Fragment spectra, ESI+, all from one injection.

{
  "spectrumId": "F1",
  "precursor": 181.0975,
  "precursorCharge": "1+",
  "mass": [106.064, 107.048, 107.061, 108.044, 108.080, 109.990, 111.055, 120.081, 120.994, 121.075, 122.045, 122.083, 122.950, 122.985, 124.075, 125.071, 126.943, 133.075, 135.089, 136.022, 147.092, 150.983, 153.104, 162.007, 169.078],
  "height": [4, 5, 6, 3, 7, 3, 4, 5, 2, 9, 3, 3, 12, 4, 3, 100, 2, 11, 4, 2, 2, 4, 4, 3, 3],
  "annotation": ["", "", "C6H7N2+ loss of C3H6O2", "", "C7H10N+ loss of C2H3NO2", "", "", "C8H10N+ loss of CH3NO2", "", "C7H9N2+ loss of C2H4O2", "", "", "", "", "", "C6H9N2O+ loss of C3H4O", "", "C8H9N2+ loss of CH4O2", "", "", "", "", "", "", ""]
}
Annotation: Composition C9H13N2O2+; not identified further. tR 6.5 min.

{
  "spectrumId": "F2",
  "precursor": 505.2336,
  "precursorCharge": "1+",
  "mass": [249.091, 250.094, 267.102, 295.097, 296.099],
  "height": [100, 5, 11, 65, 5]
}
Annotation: Not annotated. tR 7.0 min.

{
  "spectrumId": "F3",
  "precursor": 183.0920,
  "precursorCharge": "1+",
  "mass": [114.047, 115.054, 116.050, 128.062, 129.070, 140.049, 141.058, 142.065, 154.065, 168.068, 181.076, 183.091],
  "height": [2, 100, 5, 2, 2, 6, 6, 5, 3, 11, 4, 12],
  "annotation": ["", "C9H7+ loss of C3H4N2", "C8H6N+ loss of C4H5N", "", "C10H9+ loss of C2H2N2", "C10H6N+ loss of C2H5N", "", "C10H8N+ loss of C2H3N", "C11H8N+ loss of CH3N", "C11H8N2+•", "", "C12H11N2+ (precursor)"]
}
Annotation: Level 2: Harman | C12H10N2 | [M+H]+ | Cc1nccc2c1[nH]c1ccccc12. tR 7.4 min.

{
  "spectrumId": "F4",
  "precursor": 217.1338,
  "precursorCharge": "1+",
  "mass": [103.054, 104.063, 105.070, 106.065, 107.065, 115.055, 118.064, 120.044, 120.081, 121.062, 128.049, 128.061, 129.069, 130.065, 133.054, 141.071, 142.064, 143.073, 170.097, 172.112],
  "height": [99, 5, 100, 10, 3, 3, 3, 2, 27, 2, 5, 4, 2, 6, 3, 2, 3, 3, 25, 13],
  "annotation": ["C8H7+", "", "C8H9+", "C7H8N+", "", "", "", "", "C8H10N+ loss of C5H7NO", "", "C9H6N+ loss of C4H11NO", "", "", "C9H8N+ loss of C4H9NO", "", "", "", "", "C12H12N+ loss of CH5NO", "C12H14N+ loss of CH3NO"]
}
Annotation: Composition C13H17N2O+; not identified further. tR 7.9 min.

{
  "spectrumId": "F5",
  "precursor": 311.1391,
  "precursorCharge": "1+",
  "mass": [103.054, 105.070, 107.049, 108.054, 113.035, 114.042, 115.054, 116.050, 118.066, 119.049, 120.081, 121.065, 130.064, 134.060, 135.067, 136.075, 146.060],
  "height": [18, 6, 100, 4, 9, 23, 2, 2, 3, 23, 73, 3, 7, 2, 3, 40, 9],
  "annotation": ["C8H7+", "C8H9+", "C7H7O+", "", "C4H5N2O2+", "", "", "", "", "C8H7O+", "C8H10N+", "", "C9H8N+", "", "", "C8H10NO+", "C9H8NO+"]
}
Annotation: Likely formula C18H18N2O3 ([M+H]+, ion C18H19N2O3+). tR 8.0 min.
Possible structures for C18H18N2O3 [M+H]+ (probability): cyclo(L-Tyr-Phe), O=C1NC(Cc2ccc(O)cc2)C(=O)NC1Cc1ccccc1 (58%) | not listed (42%)

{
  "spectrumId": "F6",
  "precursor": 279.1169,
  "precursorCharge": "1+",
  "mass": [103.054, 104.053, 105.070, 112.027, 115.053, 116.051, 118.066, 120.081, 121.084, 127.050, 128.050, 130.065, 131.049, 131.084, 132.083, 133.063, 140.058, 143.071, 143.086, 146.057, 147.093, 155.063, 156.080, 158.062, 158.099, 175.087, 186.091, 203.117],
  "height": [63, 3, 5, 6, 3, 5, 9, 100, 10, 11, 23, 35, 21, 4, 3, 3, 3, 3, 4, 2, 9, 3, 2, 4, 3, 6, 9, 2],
  "annotation": ["C8H7+", "", "C8H9+", "", "", "", "C8H8N+", "C8H10N+", "", "C5H7N2O2+", "C9H6N+", "C9H8N+", "C9H7O+", "", "", "", "", "", "", "", "", "", "", "", "", "C10H11N2O+", "C12H12NO+ loss of C2H7NOS", ""]
}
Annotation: Likely formula C14H18N2O2S ([M+H]+, ion C14H19N2O2S+). Likely class: Carboxylic acids and derivatives. tR 8.2 min.
Possible structures for C14H18N2O2S [M+H]+ (probability): 3-benzyl-6-(2-methylsulfanylethyl)piperazine-2,5-dione, CSCCC1NC(=O)C(Cc2ccccc2)NC1=O (in silico) (21%) | not listed (79%)

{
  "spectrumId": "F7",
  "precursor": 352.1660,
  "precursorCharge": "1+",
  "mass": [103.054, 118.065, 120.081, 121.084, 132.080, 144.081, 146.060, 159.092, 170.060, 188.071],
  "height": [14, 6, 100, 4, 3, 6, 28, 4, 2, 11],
  "annotation": ["C8H7+", "", "C8H10N+", "", "", "", "C9H8NO+", "C10H11N2+", "", "C11H10NO2+"]
}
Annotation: [M+H]+ of C20H21N3O3. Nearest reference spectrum H-phe-trp-oh, NC(Cc1ccccc1)C(=O)NC(Cc1c[nH]c2ccccc12)C(=O)O; the fit is partial, so an isomer is as likely. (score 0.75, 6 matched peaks). tR 8.4 min.

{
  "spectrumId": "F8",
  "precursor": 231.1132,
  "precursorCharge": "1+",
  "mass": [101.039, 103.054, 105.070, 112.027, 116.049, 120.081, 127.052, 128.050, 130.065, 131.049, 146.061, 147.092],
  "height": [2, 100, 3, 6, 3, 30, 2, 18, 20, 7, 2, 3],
  "annotation": ["", "C8H7+", "", "", "", "C8H10N+", "", "C9H6N+", "C9H8N+", "C9H7O+", "", ""]
}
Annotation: Likely formula C13H14N2O2 ([M+H]+, ion C13H15N2O2+). tR 8.4 min.

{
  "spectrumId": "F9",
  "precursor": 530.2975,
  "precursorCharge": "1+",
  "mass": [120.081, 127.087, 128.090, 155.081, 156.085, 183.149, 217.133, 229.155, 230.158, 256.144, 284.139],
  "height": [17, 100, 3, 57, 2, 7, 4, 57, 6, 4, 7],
  "annotation": ["C8H10N+", "C6H11N2O+", "", "C7H11N2O2+", "", "C10H19N2O+", "", "C11H21N2O3+", "", "C15H18N3O+", "C16H18N3O2+"]
}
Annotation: Composition C27H40N5O6+; not identified further. Likely class: Polypeptides. tR 8.5 min.

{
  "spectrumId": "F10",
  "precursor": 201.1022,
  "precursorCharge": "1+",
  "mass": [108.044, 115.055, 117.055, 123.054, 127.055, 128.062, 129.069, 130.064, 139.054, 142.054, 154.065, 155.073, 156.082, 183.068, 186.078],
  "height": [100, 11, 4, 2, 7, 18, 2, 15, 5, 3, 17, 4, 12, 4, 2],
  "annotation": ["C6H6NO+ loss of C6H7N", "C9H7+ loss of C3H6N2O", "", "", "C10H7+ loss of C2H6N2O", "C10H8+•", "", "", "C11H7+ loss of CH6N2O", "", "C11H8N+ loss of CH5NO", "", "", "", ""]
}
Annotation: Best structure, with high confidence: 4,4`-Oxydianiline, Nc1ccc(Oc2ccc(N)cc2)cc1 (C12H12N2O, [M+H]+). Likely class: Benzene and substituted derivatives. tR 8.7 min.
Possible structures for C12H12N2O [M+H]+ (probability): 4,4`-Oxydianiline, Nc1ccc(Oc2ccc(N)cc2)cc1 (96%) | not listed (4%)

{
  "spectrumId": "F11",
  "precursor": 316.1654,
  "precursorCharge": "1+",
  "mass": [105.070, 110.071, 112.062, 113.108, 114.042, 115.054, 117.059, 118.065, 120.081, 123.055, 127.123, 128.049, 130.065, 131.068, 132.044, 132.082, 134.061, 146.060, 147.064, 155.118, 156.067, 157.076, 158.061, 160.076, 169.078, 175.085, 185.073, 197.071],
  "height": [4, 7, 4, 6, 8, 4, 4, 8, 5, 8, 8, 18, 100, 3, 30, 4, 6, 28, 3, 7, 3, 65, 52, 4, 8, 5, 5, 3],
  "annotation": ["", "C5H8N3+", "", "C6H13N2+", "", "", "", "C8H8N+", "C8H10N+", "C6H7N2O+", "C7H15N2+", "C9H6N+", "C9H8N+", "", "C8H6NO+", "C9H10N+", "C8H8NO+", "C9H8NO+", "", "C8H15N2O+", "", "C10H9N2+", "C10H8NO+", "", "", "", "", ""]
}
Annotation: Likely formula C17H21N3O3 ([M+H]+, ion C17H22N3O3+). tR 8.8 min.
Possible structures for C17H21N3O3 [M+H]+ (probability): CC(C)CC1NC(=O)C2CC3(O)c4ccccc4NC3N2C1=O (46%) | CC(C)CC1NC(=O)C2CC3c4ccccc4NC3(O)N2C1=O (in silico) (4%) | CCC(C)C1NC(=O)C2CC3(O)c4ccccc4NC3N2C1=O (in silico) (3%) | not listed (47%)

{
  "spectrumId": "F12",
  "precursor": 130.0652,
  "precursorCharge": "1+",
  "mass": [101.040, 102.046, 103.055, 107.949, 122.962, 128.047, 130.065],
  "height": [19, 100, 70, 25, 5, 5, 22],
  "annotation": ["", "C8H6+•", "C8H7+ loss of HCN", "", "", "", "C9H8N+ (precursor)"]
}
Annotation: Composition C9H8N+; not identified further. tR 9.0 min.

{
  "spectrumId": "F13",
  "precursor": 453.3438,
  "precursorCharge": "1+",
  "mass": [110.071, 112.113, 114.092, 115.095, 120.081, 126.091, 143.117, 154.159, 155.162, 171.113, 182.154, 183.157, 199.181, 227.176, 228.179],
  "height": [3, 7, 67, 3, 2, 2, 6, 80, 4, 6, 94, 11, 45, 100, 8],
  "annotation": ["", "C7H14N+", "C6H12NO+", "", "", "", "C7H15N2O+", "C10H20N+", "", "C8H15N2O2+", "C11H20NO+", "", "C11H23N2O+", "C12H23N2O2+", ""]
}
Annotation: Composition C24H45N4O4+; not identified further. tR 9.2 min.

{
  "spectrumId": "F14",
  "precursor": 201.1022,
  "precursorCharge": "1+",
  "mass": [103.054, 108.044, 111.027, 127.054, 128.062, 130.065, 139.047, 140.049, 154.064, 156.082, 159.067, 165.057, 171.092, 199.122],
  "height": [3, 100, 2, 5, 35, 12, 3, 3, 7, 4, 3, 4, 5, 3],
  "annotation": ["", "C6H6NO+ loss of C6H7N", "", "C10H7+ loss of C2H6N2O", "C10H8+•", "C9H8N+ loss of C3H5NO", "", "", "", "", "", "", "C11H11N2+ loss of CH2O", ""]
}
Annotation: Best structure, with high confidence: 4,4`-Oxydianiline, Nc1ccc(Oc2ccc(N)cc2)cc1 (C12H12N2O, [M+H]+). tR 9.5 min.
Possible structures for C12H12N2O [M+H]+ (probability): 4,4`-Oxydianiline, Nc1ccc(Oc2ccc(N)cc2)cc1 (95%) | not listed (5%)

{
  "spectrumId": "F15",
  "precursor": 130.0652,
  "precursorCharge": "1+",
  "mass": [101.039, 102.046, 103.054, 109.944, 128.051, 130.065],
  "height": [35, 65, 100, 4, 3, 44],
  "annotation": ["C8H5+ loss of CH3N", "C8H6+•", "C8H7+ loss of HCN", "", "", "C9H8N+ (precursor)"]
}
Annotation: Composition C9H8N+; not identified further. tR 9.6 min.

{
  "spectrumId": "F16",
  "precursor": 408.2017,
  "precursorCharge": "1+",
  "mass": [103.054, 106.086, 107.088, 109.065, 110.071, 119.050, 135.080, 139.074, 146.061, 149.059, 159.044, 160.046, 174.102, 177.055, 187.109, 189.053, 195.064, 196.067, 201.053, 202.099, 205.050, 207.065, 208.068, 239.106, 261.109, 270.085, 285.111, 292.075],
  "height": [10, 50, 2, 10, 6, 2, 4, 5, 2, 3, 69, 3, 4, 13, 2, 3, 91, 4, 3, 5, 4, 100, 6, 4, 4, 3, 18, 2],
  "annotation": ["C8H7+", "C4H12NO2+", "", "C7H9O+", "", "", "", "", "", "", "C10H7O2+", "", "", "C10H9O3+", "", "", "C10H11O4+", "", "", "", "", "C11H11O4+", "", "", "", "", "", ""]
}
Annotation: Likely formula C21H29NO7 ([M+H]+, ion C21H30NO7+). tR 9.8 min.
Possible structures for C21H29NO7 [M+H]+ (probability): COc1c(C)c2c(c(O)c1CC=C(C)CCC(=O)N(CCO)CCO)C(=O)OC2 (in silico) (7%) | COc1c(C)c2c(c(O)c1CC=C(C)CCC(=O)NCC(OC)OC)C(=O)OC2 (in silico) (3%) | not listed (90%)

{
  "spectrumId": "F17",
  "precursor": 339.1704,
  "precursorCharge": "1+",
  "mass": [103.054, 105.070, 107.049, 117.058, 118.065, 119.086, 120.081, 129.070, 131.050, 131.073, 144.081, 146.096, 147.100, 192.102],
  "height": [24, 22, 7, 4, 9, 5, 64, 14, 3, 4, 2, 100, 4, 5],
  "annotation": ["C8H7+", "C8H9+", "C7H7O+", "", "C8H8N+", "C9H11+", "C8H10N+", "C10H9+", "", "", "", "C10H12N+", "", "C11H14NO2+"]
}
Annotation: Composition C20H23N2O3+; not identified further. tR 10.0 min.

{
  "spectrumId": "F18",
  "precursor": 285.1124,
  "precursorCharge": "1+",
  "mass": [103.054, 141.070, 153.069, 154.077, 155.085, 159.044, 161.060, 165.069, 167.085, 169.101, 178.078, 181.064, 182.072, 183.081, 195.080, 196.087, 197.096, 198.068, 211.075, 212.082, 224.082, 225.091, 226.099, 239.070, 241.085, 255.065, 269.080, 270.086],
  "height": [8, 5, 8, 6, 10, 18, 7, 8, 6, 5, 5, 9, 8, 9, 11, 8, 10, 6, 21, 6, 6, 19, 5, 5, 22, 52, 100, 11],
  "annotation": ["C8H7+", "C11H9+", "C12H9+", "", "C12H11+", "C10H7O2+", "C10H9O2+", "C13H9+", "C13H11+", "C13H13+", "", "C13H9O+", "", "C13H11O+", "C14H11O+ loss of C3H6O3", "", "C14H13O+ loss of C3H4O3", "", "C14H11O2+ loss of C3H6O2", "", "", "C15H13O2+ loss of C2H4O2", "", "C15H11O3+ loss of C2H6O", "C15H13O3+ loss of C2H4O", "C15H11O4+ loss of C2H6", "C16H13O4+ loss of CH4", ""]
}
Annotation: Likely formula C17H16O4 ([M+H]+, ion C17H17O4+). tR 10.3 min.
Possible structures for C17H16O4 [M+H]+ (probability): 3-hydroxy-9-methoxy-4,8,10-trimethylbenzo[c]chromen-6-one, COc1c(C)cc2c(=O)oc3c(C)c(O)ccc3c2c1C (6%) | 3,10-dimethoxy-1,4-dimethylbenzo[c]chromen-6-one, COc1cc(C)c2c(oc(=O)c3cccc(OC)c32)c1C (5%) | 3,4-dimethoxy-1,7-dimethylbenzo[c]chromen-6-one, COc1cc(C)c2c(oc(=O)c3c(C)cccc32)c1OC (4%) | not listed (85%)

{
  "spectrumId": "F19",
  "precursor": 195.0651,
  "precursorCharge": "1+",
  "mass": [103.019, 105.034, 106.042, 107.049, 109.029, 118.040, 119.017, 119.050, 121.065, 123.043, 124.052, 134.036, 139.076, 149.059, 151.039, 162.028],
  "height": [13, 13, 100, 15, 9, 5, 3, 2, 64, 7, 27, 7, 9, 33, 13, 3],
  "annotation": ["", "C7H5O+ loss of C3H6O3", "C7H6O+•", "C7H7O+ loss of C3H4O3", "C6H5O2+ loss of C4H6O2", "", "", "", "C8H9O+ loss of C2H2O3", "C7H7O2+ loss of C3H4O2", "C7H8O2+•", "", "C8H11O2+ loss of C2O2", "C9H9O2+ loss of CH2O2", "C8H7O3+ loss of C2H4O", ""]
}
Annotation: Likely formula C10H10O4 ([M+H]+, ion C10H11O4+). tR 10.3 min.
Possible structures for C10H10O4 [M+H]+ (probability): 7-hydroxy-5-methoxy-3-methyl-3H-2-benzofuran-1-one, COc1cc(O)c2c(c1)C(C)OC2=O (15%) | not listed (85%)

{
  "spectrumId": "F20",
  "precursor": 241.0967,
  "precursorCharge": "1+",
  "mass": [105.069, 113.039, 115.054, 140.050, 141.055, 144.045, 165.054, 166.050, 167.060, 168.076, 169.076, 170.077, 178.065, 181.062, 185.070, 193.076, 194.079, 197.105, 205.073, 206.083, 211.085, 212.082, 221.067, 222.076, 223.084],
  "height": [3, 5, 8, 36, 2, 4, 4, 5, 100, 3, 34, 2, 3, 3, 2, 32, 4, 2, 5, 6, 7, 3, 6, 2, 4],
  "annotation": ["", "C9H5+", "C9H7+", "C10H6N+", "", "", "", "", "C11H7N2+ loss of C3H6O2", "", "C11H9N2+ loss of C3H4O2", "", "", "", "", "C13H9N2+ loss of CH4O2", "", "", "", "", "", "", "", "", ""]
}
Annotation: Likely formula C14H12N2O2 ([M+H]+, ion C14H13N2O2+). tR 10.4 min.
Possible structures for C14H12N2O2 [M+H]+ (probability): 3-hydroxy-1-(9H-pyrido[3,4-b]indol-1-yl)propan-1-one, O=C(CCO)c1nccc2c1[nH]c1ccccc12 (in silico) (15%) | not listed (85%)

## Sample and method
Source given for the study: Environmental
MS platform: Agilent 6545 LC/Q-TOF
Sample metadata: medium: GAM medium; treatment: MycophenolateMofetil
Title: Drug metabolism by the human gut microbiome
